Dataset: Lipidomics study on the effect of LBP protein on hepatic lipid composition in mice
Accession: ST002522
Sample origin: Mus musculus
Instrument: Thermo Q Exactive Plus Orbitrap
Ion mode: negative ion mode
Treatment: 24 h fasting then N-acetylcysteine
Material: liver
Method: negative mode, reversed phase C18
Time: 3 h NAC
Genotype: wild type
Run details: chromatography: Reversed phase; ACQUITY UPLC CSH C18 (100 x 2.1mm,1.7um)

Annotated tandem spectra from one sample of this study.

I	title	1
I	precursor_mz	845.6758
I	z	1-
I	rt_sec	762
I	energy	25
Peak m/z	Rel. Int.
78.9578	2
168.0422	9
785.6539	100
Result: Likely formula C46H93N2O6P ([M+HCOO]-, ion C47H94N2O8P-). Confidence 0.91.
Peak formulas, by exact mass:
785.6539 = C45H90N2O6P- (loss of C2H4O2)
168.0422 = C4H11NO4P-

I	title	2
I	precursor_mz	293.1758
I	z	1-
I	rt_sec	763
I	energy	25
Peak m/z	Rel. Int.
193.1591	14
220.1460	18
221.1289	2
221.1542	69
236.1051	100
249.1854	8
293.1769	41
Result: The ion is C17H25O4-. Confidence 1.00.
Peak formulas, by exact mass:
293.1769 = C17H25O4- precursor
249.1854 = C16H25O2- (loss of CO2)
236.1051 = C13H16O4-•
221.1542 = C14H21O2- (loss of C3H4O2)
220.1460 = C14H20O2-•
193.1591 = C13H21O- (loss of C4H4O3)

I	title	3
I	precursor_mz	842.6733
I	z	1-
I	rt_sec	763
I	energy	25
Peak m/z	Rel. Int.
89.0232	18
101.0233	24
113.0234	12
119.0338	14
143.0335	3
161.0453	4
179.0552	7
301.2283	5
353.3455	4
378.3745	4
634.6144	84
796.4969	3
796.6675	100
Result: The ion is C48H92NO10-. Confidence 0.99.
Peak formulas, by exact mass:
796.6675 = C47H90NO8- (loss of CH2O2)
634.6144 = C41H80NO3-
378.3745 = C25H48NO-
179.0552 = C6H11O6-
113.0234 = C5H5O3-
101.0233 = C4H5O3-

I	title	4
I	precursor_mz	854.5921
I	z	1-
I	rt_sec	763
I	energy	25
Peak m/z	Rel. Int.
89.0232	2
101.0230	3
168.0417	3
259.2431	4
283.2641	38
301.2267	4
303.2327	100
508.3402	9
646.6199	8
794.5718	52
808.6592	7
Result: Fragments are those of a phosphatidylcholine. Mass fits PC 18:0_20:4, C46H84NO8P, as [M+HCOO]-.
Peak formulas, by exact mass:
794.5718 = C45H81NO8P- (loss of C2H4O2)
508.3402 = C25H51NO7P-
303.2327 = C20H31O2-
283.2641 = C18H35O2-
259.2431 = C19H31-

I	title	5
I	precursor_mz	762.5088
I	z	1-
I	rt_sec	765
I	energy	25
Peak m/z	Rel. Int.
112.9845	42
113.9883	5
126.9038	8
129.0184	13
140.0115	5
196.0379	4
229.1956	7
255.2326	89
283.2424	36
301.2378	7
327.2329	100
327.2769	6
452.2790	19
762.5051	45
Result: Head-group and chain ions give phosphatidylethanolamine: PE 16:0_22:6, C43H74NO8P, [M-H]-. Chain lengths come from the fragments; sn-positions and double-bond positions are open.
Peak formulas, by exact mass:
762.5051 = C43H73NO8P- precursor
327.2329 = C22H31O2-
301.2378 = C17H33O4-
283.2424 = C21H31-
255.2326 = C16H31O2-
229.1956 = C17H25-
196.0379 = C5H11NO5P-
140.0115 = C2H7NO4P-
129.0184 = C5H5O4-

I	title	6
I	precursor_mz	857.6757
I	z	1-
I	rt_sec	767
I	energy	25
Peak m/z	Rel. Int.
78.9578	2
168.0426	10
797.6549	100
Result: Lipid SM 42:2;O2 (C47H93N2O6P, [M+HCOO]-); chains and positions are not fixed. Confidence 1.00.
Peak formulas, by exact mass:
797.6549 = C46H90N2O6P- (loss of C2H4O2)
168.0426 = C4H11NO4P-

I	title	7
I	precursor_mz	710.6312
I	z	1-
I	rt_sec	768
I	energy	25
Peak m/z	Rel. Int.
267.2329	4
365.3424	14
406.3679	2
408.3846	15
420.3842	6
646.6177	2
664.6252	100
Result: The ion is C43H84NO6-. Confidence 1.00.
Peak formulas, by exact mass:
664.6252 = C42H82NO4- (loss of CH2O2)
420.3842 = C27H50NO2-
408.3846 = C26H50NO2-
365.3424 = C24H45O2-

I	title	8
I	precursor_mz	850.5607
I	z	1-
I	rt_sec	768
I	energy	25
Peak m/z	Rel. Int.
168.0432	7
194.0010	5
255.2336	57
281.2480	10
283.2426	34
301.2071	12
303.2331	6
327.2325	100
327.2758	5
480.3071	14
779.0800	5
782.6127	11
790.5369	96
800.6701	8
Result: Lipid: PC 16:0_22:6 (C46H80NO8P, [M+HCOO]-).
Peak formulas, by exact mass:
790.5369 = C45H77NO8P- (loss of C2H4O2)
327.2325 = C22H31O2-
303.2331 = C20H31O2-
283.2426 = C21H31-
281.2480 = C18H33O2-
255.2336 = C16H31O2-
194.0010 = C8H5NO3P-
168.0432 = C4H11NO4P-

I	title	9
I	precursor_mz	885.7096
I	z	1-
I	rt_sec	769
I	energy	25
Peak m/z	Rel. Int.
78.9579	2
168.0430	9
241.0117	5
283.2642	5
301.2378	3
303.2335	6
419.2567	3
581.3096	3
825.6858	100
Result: sphingomyelin; SM 44:2;O2; C49H97N2O6P; [M+HCOO]-. Sum composition; the individual chains are not resolved.
Peak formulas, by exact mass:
825.6858 = C48H94N2O6P- (loss of C2H4O2)
303.2335 = C20H31O2-
283.2642 = C18H35O2-
241.0117 = C6H10O8P-
168.0430 = C4H11NO4P-

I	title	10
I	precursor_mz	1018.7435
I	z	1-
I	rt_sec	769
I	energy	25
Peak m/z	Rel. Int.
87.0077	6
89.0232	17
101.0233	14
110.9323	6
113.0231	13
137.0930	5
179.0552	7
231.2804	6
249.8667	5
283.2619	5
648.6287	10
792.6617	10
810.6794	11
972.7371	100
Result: The ion is C55H104NO15-. Confidence 0.99.
Peak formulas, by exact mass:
972.7371 = C54H102NO13- (loss of CH2O2)
648.6287 = C42H82NO3-
179.0552 = C6H11O6-
87.0077 = C3H3O3-

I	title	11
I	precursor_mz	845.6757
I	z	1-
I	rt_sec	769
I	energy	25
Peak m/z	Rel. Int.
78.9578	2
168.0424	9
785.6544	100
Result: Likely formula C46H93N2O6P ([M+HCOO]-, ion C47H94N2O8P-). Confidence 0.91.
Peak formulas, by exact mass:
785.6544 = C45H90N2O6P- (loss of C2H4O2)
168.0424 = C4H11NO4P-

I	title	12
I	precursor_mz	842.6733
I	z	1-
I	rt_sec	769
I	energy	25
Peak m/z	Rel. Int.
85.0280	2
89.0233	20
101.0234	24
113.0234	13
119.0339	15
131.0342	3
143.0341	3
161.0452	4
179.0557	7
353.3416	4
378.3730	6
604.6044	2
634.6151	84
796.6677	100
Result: The ion is C48H92NO10-. Confidence 0.99.
Peak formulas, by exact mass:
796.6677 = C47H90NO8- (loss of CH2O2)
634.6151 = C41H80NO3-
378.3730 = C25H48NO-
353.3416 = C23H45O2-
179.0557 = C6H11O6-
119.0339 = C4H7O4-
113.0234 = C5H5O3-
101.0234 = C4H5O3-

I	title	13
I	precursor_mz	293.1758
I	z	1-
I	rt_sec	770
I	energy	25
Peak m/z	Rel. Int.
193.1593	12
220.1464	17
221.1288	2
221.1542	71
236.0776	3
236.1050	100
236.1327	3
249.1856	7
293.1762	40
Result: The ion is C17H25O4-. Confidence 1.00.
Peak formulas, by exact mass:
293.1762 = C17H25O4- precursor
249.1856 = C16H25O2- (loss of CO2)
236.1050 = C13H16O4-•
221.1542 = C14H21O2- (loss of C3H4O2)
220.1464 = C14H20O2-•
193.1593 = C13H21O- (loss of C4H4O3)

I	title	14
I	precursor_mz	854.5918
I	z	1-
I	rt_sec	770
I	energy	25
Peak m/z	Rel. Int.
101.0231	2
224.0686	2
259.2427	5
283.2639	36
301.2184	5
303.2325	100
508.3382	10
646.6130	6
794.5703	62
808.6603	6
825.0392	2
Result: Fragments are those of a phosphatidylcholine. Mass fits PC 18:0_20:4, C46H84NO8P, as [M+HCOO]-.
Peak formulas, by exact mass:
794.5703 = C45H81NO8P- (loss of C2H4O2)
646.6130 = C42H80NO3-
303.2325 = C20H31O2-
283.2639 = C18H35O2-
259.2427 = C19H31-

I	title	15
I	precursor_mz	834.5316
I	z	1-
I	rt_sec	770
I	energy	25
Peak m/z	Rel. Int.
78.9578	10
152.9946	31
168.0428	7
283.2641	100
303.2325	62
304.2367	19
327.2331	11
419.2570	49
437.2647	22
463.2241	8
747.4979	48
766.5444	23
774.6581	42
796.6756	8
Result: Fragments are those of a phosphatidylserine. Mass fits PS 18:0_22:6, C46H78NO10P, as [M-H]-.
Peak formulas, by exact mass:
747.4979 = C43H72O8P- (loss of C3H5NO2)
463.2241 = C25H36O6P-
419.2570 = C21H40O6P-
327.2331 = C22H31O2-
303.2325 = C20H31O2-
283.2641 = C18H35O2-
168.0428 = C4H11NO4P-

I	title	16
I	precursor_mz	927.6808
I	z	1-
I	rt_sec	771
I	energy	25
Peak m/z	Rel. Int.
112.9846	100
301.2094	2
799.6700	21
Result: The ion is C49H97N2NaO10P-. This ion alone may not settle the call. Confidence 0.93.
Peak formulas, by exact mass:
799.6700 = C46H92N2O6P- (loss of C3H5NaO4)
112.9846 = C2H2NaO4-

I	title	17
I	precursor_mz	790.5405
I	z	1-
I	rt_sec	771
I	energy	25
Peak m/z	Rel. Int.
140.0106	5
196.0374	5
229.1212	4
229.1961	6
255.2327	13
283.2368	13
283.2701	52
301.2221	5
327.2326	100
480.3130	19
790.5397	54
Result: Likely formula C45H78NO8P ([M-H]-, ion C45H77NO8P-). Confidence 0.99.
Peak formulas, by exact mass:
790.5397 = C45H77NO8P- precursor
327.2326 = C22H31O2-
255.2327 = C16H31O2-
229.1961 = C17H25-
229.1212 = C8H22O5P-
196.0374 = C5H11NO5P-

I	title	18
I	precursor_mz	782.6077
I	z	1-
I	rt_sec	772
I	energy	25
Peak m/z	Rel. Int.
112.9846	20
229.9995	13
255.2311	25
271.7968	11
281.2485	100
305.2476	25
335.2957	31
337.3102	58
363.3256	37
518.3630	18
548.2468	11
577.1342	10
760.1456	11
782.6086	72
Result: The ion is C45H85NO7P-. Likely class: Glycerophospholipids. Confidence 1.00.
Peak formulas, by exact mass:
782.6086 = C45H85NO7P- precursor
363.3256 = C24H43O2-
337.3102 = C22H41O2-
335.2957 = C22H39O2-
305.2476 = C20H33O2-
281.2485 = C18H33O2-

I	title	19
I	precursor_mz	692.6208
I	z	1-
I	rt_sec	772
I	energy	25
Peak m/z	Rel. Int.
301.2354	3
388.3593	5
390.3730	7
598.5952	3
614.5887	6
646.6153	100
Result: The ion is C43H82NO5-. Confidence 1.00.
Peak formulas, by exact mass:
646.6153 = C42H80NO3- (loss of CH2O2)
614.5887 = C41H76NO2- (loss of C2H6O3)
390.3730 = C26H48NO-
388.3593 = C26H46NO-

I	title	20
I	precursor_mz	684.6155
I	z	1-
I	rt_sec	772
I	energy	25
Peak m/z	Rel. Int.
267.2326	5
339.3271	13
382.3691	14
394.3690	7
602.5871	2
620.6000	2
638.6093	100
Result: The ion is C41H82NO6-. Likely class: Sphingolipids. Confidence 1.00.
Peak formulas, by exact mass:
638.6093 = C40H80NO4- (loss of CH2O2)
394.3690 = C25H48NO2-
382.3691 = C24H48NO2-
339.3271 = C22H43O2-
267.2326 = C17H31O2-

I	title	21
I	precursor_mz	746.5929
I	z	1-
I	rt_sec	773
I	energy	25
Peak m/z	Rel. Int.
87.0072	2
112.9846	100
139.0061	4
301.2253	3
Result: The ion is C43H81NNaO7-. This ion alone may not settle the call. Confidence 0.95.
Peak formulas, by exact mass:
112.9846 = C2H2NaO4-

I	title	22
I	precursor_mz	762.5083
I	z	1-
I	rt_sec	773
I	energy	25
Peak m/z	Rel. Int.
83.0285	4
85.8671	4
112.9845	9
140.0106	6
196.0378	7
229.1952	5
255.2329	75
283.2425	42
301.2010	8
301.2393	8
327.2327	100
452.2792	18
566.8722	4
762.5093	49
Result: PE 16:0_22:6, C43H74NO8P, [M-H]-; phosphatidylethanolamine by its class-specific fragments.
Peak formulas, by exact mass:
762.5093 = C43H73NO8P- precursor
327.2327 = C22H31O2-
301.2010 = C16H29O5-
283.2425 = C21H31-
255.2329 = C16H31O2-
229.1952 = C17H25-
196.0378 = C5H11NO5P-

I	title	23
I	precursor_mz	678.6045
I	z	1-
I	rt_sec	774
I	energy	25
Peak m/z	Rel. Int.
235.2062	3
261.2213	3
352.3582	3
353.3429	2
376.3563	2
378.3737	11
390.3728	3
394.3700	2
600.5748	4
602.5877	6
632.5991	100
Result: The ion is C42H80NO5-. Confidence 1.00.
Peak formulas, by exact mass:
632.5991 = C41H78NO3- (loss of CH2O2)
602.5877 = C40H76NO2- (loss of C2H4O3)
378.3737 = C25H48NO-

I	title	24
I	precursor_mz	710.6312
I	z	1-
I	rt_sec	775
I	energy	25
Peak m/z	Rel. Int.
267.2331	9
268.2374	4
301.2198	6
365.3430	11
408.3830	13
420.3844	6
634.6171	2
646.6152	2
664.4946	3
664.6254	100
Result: The ion is C43H84NO6-. Likely class: Sphingolipids. Confidence 1.00.
Peak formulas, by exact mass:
664.6254 = C42H82NO4- (loss of CH2O2)
420.3844 = C27H50NO2-
365.3430 = C24H45O2-
267.2331 = C17H31O2-

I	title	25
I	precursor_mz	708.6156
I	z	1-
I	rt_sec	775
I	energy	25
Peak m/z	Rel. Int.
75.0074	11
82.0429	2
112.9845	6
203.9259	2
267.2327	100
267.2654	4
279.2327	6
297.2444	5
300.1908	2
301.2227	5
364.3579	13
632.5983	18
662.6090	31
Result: The ion is C43H82NO6-. Confidence 0.97.
Peak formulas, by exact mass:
662.6090 = C42H80NO4- (loss of CH2O2)
632.5983 = C41H78NO3- (loss of C2H4O3)
364.3579 = C24H46NO-
279.2327 = C18H31O2-
267.2327 = C17H31O2-

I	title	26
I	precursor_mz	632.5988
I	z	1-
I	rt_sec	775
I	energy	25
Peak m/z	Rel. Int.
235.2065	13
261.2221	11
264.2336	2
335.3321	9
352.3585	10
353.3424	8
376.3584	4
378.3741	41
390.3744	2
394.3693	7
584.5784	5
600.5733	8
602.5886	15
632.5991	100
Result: The ion is C41H78NO3-. Confidence 1.00.
Peak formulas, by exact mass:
632.5991 = C41H78NO3- precursor
602.5886 = C40H76NO2- (loss of CH2O)
600.5733 = C40H74NO2- (loss of CH4O)
584.5784 = C40H74NO- (loss of CH4O2)
394.3693 = C25H48NO2-
390.3744 = C26H48NO-
378.3741 = C25H48NO-
376.3584 = C25H46NO-
353.3424 = C23H45O2-
352.3585 = C23H46NO-
335.3321 = C23H43O-
264.2336 = C17H30NO-
261.2221 = C18H29O-
235.2065 = C16H27O-

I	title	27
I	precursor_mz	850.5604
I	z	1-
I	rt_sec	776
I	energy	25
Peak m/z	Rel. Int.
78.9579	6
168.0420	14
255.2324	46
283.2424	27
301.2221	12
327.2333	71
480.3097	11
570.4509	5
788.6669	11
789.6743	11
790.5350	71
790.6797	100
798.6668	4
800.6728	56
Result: Head-group and chain ions give phosphatidylcholine: PC 16:0_22:6, C46H80NO8P, [M+HCOO]-.
Peak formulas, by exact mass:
480.3097 = C23H47NO7P-
327.2333 = C22H31O2-
283.2424 = C21H31-
255.2324 = C16H31O2-
168.0420 = C4H11NO4P-

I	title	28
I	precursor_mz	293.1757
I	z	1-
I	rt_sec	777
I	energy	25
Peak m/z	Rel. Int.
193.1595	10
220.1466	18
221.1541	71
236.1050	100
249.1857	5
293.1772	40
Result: The ion is C17H25O4-. Confidence 1.00.
Peak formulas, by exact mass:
293.1772 = C17H25O4- precursor
249.1857 = C16H25O2- (loss of CO2)
236.1050 = C13H16O4-•
221.1541 = C14H21O2- (loss of C3H4O2)
220.1466 = C14H20O2-•
193.1595 = C13H21O- (loss of C4H4O3)

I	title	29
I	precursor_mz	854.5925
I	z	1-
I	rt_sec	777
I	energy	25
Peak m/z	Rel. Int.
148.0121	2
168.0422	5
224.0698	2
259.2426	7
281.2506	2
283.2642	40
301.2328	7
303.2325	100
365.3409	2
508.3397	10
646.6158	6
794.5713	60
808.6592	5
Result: Lipid: PC 18:0_20:4 (C46H84NO8P, [M+HCOO]-).
Peak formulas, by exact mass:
794.5713 = C45H81NO8P- (loss of C2H4O2)
508.3397 = C25H51NO7P-
303.2325 = C20H31O2-
283.2642 = C18H35O2-
259.2426 = C19H31-
168.0422 = C4H11NO4P-

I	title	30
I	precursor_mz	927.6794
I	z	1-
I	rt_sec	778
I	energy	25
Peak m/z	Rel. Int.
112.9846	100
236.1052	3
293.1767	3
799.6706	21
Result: The ion is C49H97N2NaO10P-. This ion alone may not settle the call. Confidence 0.97.
Peak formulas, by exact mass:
799.6706 = C46H92N2O6P- (loss of C3H5NaO4)
112.9846 = C2H2NaO4-
